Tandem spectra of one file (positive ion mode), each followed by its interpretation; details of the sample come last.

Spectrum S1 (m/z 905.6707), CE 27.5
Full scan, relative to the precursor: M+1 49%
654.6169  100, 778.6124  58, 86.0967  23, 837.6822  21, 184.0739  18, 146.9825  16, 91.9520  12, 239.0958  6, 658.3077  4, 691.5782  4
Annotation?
Unassigned. tR 17.0 min.

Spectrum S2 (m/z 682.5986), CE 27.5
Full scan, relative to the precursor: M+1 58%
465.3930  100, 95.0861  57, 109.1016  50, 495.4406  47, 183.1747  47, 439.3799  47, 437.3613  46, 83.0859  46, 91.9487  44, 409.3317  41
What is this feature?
Composition C41H80NO6+; not identified further. Confidence 0.99. tR 16.9 min.
Assigned peaks: 495.4406: C31H59O4+ | 465.3930: C29H53O4+ | 439.3799: C27H51O4+ | 437.3613: C27H49O4+ | 409.3317: C25H45O4+ | 183.1747: C12H23O+ | 109.1016: C8H13+ | 95.0861: C7H11+ | 83.0859: C6H11+

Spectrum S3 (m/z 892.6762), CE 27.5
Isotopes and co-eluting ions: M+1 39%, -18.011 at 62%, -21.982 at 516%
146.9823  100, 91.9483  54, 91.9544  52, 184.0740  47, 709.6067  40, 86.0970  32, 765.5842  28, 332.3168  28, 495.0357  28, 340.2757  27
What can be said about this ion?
[M+Na]+ of PC 42:2, C50H96NO8P. Another ion of the same compound would help confirm this. Confidence 0.93. tR 16.8 min.
Assigned peaks: 332.3168: C19H42NO3+ | 146.9823: C2H5NaO4P+ | 86.0970: C5H12N+

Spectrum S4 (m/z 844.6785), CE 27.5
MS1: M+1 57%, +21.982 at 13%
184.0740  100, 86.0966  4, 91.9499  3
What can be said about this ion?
C48H95NO8P+; most likely C48H94NO8P as [M+H]+. No structure assigned. Confidence 1.00. tR 17.0 min.
Assigned peaks: 184.0740: C5H15NO4P+

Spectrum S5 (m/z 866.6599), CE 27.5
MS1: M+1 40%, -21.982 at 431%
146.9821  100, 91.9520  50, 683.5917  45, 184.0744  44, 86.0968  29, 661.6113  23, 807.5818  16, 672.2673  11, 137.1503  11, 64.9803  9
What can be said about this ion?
[M+Na]+ of PC 40:1, C48H94NO8P. Confidence 0.93. tR 16.8 min.
Assigned peaks: 146.9821: C2H5NaO4P+ | 86.0968: C5H12N+

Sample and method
Species: Mus musculus
Mass spectrometer: Thermo Q Exactive Orbitrap
Run details: treatment: vehicle; medium: linoleic acid-enriched diet; material: blood plasma; chromatography: Reversed phase; Thermo Acclaim C30 (150 x 2.1mm,3um); sample source: Plasma; diet: LA
Study: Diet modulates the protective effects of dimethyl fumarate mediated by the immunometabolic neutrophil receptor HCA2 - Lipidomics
